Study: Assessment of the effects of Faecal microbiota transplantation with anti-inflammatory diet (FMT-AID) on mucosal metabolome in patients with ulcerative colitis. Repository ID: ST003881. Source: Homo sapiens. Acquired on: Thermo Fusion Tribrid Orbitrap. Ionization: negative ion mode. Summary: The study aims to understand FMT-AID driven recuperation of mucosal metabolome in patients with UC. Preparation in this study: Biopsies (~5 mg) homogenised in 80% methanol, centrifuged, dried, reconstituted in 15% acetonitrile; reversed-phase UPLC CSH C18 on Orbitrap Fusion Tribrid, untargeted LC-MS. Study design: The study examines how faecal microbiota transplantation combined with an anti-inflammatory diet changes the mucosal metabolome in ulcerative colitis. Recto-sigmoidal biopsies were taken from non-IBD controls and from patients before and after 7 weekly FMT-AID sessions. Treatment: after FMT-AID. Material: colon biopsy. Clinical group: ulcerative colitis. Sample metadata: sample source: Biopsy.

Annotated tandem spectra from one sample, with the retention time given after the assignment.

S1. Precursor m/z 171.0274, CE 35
S [>30%]: [103.0399 [C4H7O3- loss of CHNaO2]]
M [10-30%]: [57.0343 [C3H5O-] 114.9512]
W [<10%]: [107.1453 85.1186]
ID: The ion is C5H8NaO5-. Another ion of the same compound would help confirm this. (p = 0.92). Retention 3.0 min.

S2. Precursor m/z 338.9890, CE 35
S [>30%]: [96.9693 [H2O4P-] 78.9588 [O3P-]]
W [<10%]: [241.0118 [C6H10O8P- loss of H3PO4] 149.9848 149.9772 338.9890 [C6H13O12P2- precursor] 151.0259]
ID: Fosfructose, C6H14O12P2, [M-H]-, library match (level 2). SMILES O=P(O)(O)OCC1OC(O)(COP(=O)(O)O)C(O)C1O The isomer Fructose 1,6-biphosphate (O=C(C(O)COP(=O)(O)O)C(O)C(O)COP(=O)(O)O) fits about as well. Belongs to Organic oxygen compounds > Organooxygen compounds. Retention 2.2 min.

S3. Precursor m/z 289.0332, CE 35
S [>30%]: [96.9693 [H2O4P-] 110.0244 243.0621 78.9587 [O3P-]]
M [10-30%]: [111.0197 200.0560 82.0295]
W [<10%]: [87.0085 [C3H3O3-] 152.0351 66.0345 199.0006 [C4H8O7P- loss of C3H6O3]]
ID: C7H14O10P-; most likely C7H15O10P as [M-H]-. No structure assigned. Class: Organooxygen compounds. (p = 0.99). Retention 1.5 min.
Chance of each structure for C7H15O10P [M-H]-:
Sedoheptulose 7-phosphate, O=C(CO)C(O)C(O)C(O)C(O)COP(=O)(O)O 30%
O=P(O)(O)OCC1OC(O)(CO)C(O)C(O)C1O 3%
something else 67%

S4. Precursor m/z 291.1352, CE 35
S [>30%]: [142.0659 [C10H8N-]]
M [10-30%]: [186.0557 [C11H8NO2-]]
ID: Best ion formula, uncertain: C15H19N2O4-. (p = 0.74). Retention 5.5 min.

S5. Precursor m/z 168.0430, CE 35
S [>30%]: [78.9587 [O3P- loss of C4H11NO] 61.9881]
M [10-30%]: [80.9745 [H2O3P- loss of C4H9NO]]
W [<10%]: [62.9639 96.9694 [H2O4P- loss of C4H9N] 124.9815 80.9650 124.0071]
ID: The ion is C4H11NO4P-. Class: Organic phosphoric acids and derivatives. (p = 1.00). Retention 0.7 min.

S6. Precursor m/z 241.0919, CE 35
S [>30%]: [131.0822 [C5H11N2O2-] 78.9588 173.1045 [C6H13N4O2- loss of CHNaO2]]
M [10-30%]: [124.0070 145.0614 [C5H9N2O3- loss of C2H5N2NaO] 96.9693 61.9881]
W [<10%]: [184.8385 94.8880 218.7493 78.0609 56.9458]
ID: The ion is C7H14N4NaO4-. Class: Carboxylic acids and derivatives. Another ion of the same compound would help confirm this. (p = 0.96). Retention 0.7 min.

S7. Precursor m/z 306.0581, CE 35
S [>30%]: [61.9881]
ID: Formula only (level 4): ion C9H12N3O9-; adduct uncertain. Retention 2.7 min.

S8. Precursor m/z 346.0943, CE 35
S [>30%]: [191.0745 [C8H15O3S-] 278.1066 [C11H20NO5S- loss of CHNaO2]]
M [10-30%]: [99.0084 [C4H3O3-]]
W [<10%]: [94.9666 234.8372]
ID: C12H21NNaO7S-; most likely C11H21NO5S as [M-H+HCOONa]-. No structure assigned. Class: Carboxylic acids and derivatives. Another ion of the same compound would help confirm this. (p = 0.90). Retention 4.8 min.

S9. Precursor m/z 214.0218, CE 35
S [>30%]: [61.9881 151.0258]
M [10-30%]: [108.0201 [C4H2N3O-]]
W [<10%]: [78.9588]
ID: Best ion formula, uncertain: C5H4N5O5-. (p = 0.78). Retention 2.3 min.

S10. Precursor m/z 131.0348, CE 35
S [>30%]: [87.0449 [C4H7O2- loss of CO2]]
M [10-30%]: [100.9333 131.0347 [C5H7O4- precursor] 69.0343 [C4H5O- loss of CH2O3]]
W [<10%]: [113.0241 [C5H5O3- loss of H2O]]
ID: The ion is C5H7O4-. Class: Fatty Acyls. (p = 1.00). Retention 4.0 min.

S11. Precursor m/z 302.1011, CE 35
S [>30%]: [78.9588 [O3P-] 242.0797 [C7H17NO6P- loss of C2H4O2]]
M [10-30%]: [168.0428 [C4H11NO4P-] 96.9693 [H2O4P-] 152.9955 [C3H6O5P-]]
W [<10%]: [154.0313]
ID: The ion is C9H21NO8P-. Class: Organic phosphoric acids and derivatives. (p = 1.00). Retention 0.7 min.
Chance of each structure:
Glycero-3-phosphocholine, C[N+](C)(C)CCOP(=O)([O-])OCC(O)CO as [M+HCOO]- 28%
CN(C)CCOP(=O)(O)OCC(O)CO as [M+CH3COO]- 9%
beta-glycerylphosphocholine, C[N+](C)(C)CCOP(=O)([O-])OC(CO)CO as [M+HCOO]- 5%
something else 58%

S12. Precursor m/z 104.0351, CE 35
S [>30%]: [74.0245 [C2H4NO2- glycinate]]
M [10-30%]: [104.0350 [C3H6NO3- precursor]]
ID: SERINE, NC(CO)C(=O)O; C3H7NO3, [M-H]-. No standard was run. Class: Carboxylic acids and derivatives. (p = 0.91). Retention 0.7 min.
Chance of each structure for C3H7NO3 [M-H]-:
SERINE, NC(CO)C(=O)O 91%
something else 9%

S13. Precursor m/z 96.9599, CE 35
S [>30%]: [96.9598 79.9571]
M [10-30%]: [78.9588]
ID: The ion is HO4S-. May be an in-source fragment. (p = 0.95). Retention 3.6 min.

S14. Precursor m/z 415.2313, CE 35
S [>30%]: [131.0822 [C5H11N2O2-] 415.2310 [C17H31N6O6- precursor] 173.1041 [C6H13N4O2-] 385.2199 [C16H29N6O5- loss of CH2O]]
M [10-30%]: [58.0296 [C2H4NO-] 257.1985 [C12H25N4O2-] 343.1989 [C15H27N4O5- loss of C2H4N2O] 152.0713 [C8H10NO2-]]
W [<10%]: [211.1081 [C10H15N2O3-] 200.1771 [C10H22N3O-] 244.1664 [C11H22N3O3-] 275.9691 156.0776 [C6H10N3O2-] 397.2192 [C17H29N6O5- loss of H2O] 72.8942 286.1882 [C12H24N5O3-] 266.0060 200.8828]
ID: C17H31N6O6-; most likely C17H32N6O6 as [M-H]-. No structure assigned. Class: Polypeptides. (p = 0.98). Retention 5.1 min.

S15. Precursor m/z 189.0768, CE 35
S [>30%]: [59.0135 [C2H3O2-] 159.0661 [C7H11O4- loss of CH2O] 115.0398 [C5H7O3- loss of C3H6O2]]
M [10-30%]: [61.0293 [C2H5O2-] 189.0768 [C8H13O5- precursor] 101.9516 57.9618 73.9589 100.9334]
ID: The ion is C8H13O5-. (p = 0.99). Retention 5.2 min.

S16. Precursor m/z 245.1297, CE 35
S [>30%]: [142.0659 [C10H8N-]]
ID: Best ion formula, uncertain: C14H17N2O2-. (p = 0.81). Retention 5.5 min.

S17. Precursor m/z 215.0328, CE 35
S [>30%]: [78.9588 [O3P-]]
M [10-30%]: [215.0322 [C5H12O7P- precursor] 71.0136 [C3H3O2-] 89.0242 [C3H5O3-] 59.0135 [C2H3O2-] 101.0240 [C4H5O3-] 125.8731 140.0117 96.9693 [H2O4P-]]
W [<10%]: [133.0334 116.9283 87.0085 [C3H3O3-] 62.9639 141.0150 152.9961 [C3H6O5P- loss of C2H6O2]]
ID: C5H12O7P-; most likely C5H13O7P as [M-H]-. No structure assigned. (p = 0.96). Retention 0.8 min.
Chance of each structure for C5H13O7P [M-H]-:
2-C-Methylerythritol 4-phosphate, CC(O)(CO)C(O)COP(=O)(O)O 30%
1-hydroxy-pentane-3,4-diol-5-phosphate, O=P(O)(O)OCC(O)C(O)CCO 8%
[2-hydroxy-3-(2-hydroxyethoxy)propyl] dihydrogen phosphate, O=P(O)(O)OCC(O)COCCO 7%
2,3-dihydroxypropyl 2-hydroxyethyl hydrogen phosphate, O=P(O)(OCCO)OCC(O)CO 5%
something else 50%

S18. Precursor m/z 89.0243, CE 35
S [>30%]: [89.0241 [C3H5O3- precursor]]
W [<10%]: [71.0136 [C3H3O2- loss of H2O] 87.0085 60.9930 [CHO3- loss of C2H4]]
ID: The ion is C3H5O3-. May be an in-source fragment. (p = 0.99). Retention 1.3 min.

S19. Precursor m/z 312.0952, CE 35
S [>30%]: [134.0469 [C5H4N5-]]
ID: The ion is C11H14N5O6-. (p = 1.00). Retention 2.9 min.
Chance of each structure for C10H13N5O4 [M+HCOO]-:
Adenosine, Nc1ncnc2c1ncn2C1OC(CO)C(O)C1O 30%
2-(hydroxymethyl)-5-(2-imino-1H-purin-9-yl)oxolane-3,4-diol, N=c1nc2c(c[nH]1)ncn2C1OC(CO)C(O)C1O 4%
Nc1nncc2c1ncn2C1OC(CO)C(O)C1O 3%
something else 63%

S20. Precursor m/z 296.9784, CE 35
S [>30%]: [96.9693 [H2O4P-] 78.9588 [O3P-] 199.0374]
M [10-30%]: [96.9598 62.9638 199.0011 [C4H8O7P- loss of H3PO4]]
W [<10%]: [80.9744 [H2O3P-]]
ID: C4H11O11P2-; most likely C4H12O11P2 as [M-H]-. No structure assigned. (p = 0.98). Retention 0.9 min.
Chance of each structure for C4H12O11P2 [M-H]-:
O=P(O)(O)OCC(O)C(O)C(O)OP(=O)(O)O (in silico) 14%
O=P(O)(O)OP(=O)(O)OC(O)C(O)C(O)CO 11%
O=P(O)(O)OCC(O)C(COP(=O)(O)O)OO (in silico) 3%
something else 72%

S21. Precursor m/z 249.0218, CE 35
S [>30%]: [124.0071 [C2H6NO3S-]]
M [10-30%]: [79.9571]
W [<10%]: [131.0133 203.0152 175.0203 221.0257]
ID: The ion is C4H13N2O6S2-. Another ion of the same compound would help confirm this. (p = 0.94). Retention 0.7 min.

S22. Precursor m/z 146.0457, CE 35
S [>30%]: [102.0558 [C4H8NO2- loss of CO2] 128.0351 [C5H6NO3- loss of H2O]]
M [10-30%]: [146.0457 [C5H8NO4- precursor]]
ID: The ion is C5H8NO4-. Class: Carboxylic acids and derivatives. (p = 1.00). Retention 0.7 min.

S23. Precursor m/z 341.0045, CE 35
S [>30%]: [96.9693 [H2O4P-] 78.9588 [O3P-] 259.0222 [C6H12O9P- loss of H3O3P]]
ID: The ion is C6H15O12P2-. (p = 0.97). Retention 1.0 min.

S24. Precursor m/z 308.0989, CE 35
S [>30%]: [87.0085 [C3H3O3-]]
M [10-30%]: [61.9880 98.0609 [C5H8NO-] 170.0458 [C7H8NO4-] 63.9923]
W [<10%]: [149.9888 149.9809 149.9969 149.9724 218.0494 150.0051 [C3H4NO6-] 149.9647 50.9475]
ID: The ion is C11H18NO9-. Class: Organooxygen compounds. (p = 1.00). Retention 2.4 min.

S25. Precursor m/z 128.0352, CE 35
S [>30%]: [128.0350 [C5H6NO3- precursor]]
W [<10%]: [84.0452 [C4H6NO- loss of CO2] 82.0296 [C4H4NO- loss of CH2O2] 80.9743]
ID: The ion is C5H6NO3-. (p = 1.00). Retention 1.9 min.

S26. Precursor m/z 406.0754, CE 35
S [>30%]: [87.0085 [C3H3O3-]]
M [10-30%]: [96.9598 308.0985 [C11H18NO9- loss of H3PO4] 170.0457 [C7H8NO4-] 98.0608 [C5H8NO-]]
ID: Best formula C11H22NO13P as [M-H]-; not identified further. Retention 1.0 min.

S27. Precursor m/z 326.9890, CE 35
S [>30%]: [96.9693 [H2O4P-] 78.9587 [O3P-]]
M [10-30%]: [229.0116 [C5H10O8P- loss of H3PO4] 96.9598]
W [<10%]: [138.9798 [C2H4O5P-]]
ID: The ion is C5H13O12P2-. (p = 0.99). Retention 1.0 min.

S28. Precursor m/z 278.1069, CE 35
S [>30%]: [191.0745 [C8H15O3S- loss of C3H5NO2]]
M [10-30%]: [147.0482 [C6H11O2S-]]
W [<10%]: [278.1064 [C11H20NO5S- precursor]]
ID: The ion is C11H20NO5S-. Class: Carboxylic acids and derivatives. (p = 0.99). Retention 4.8 min.
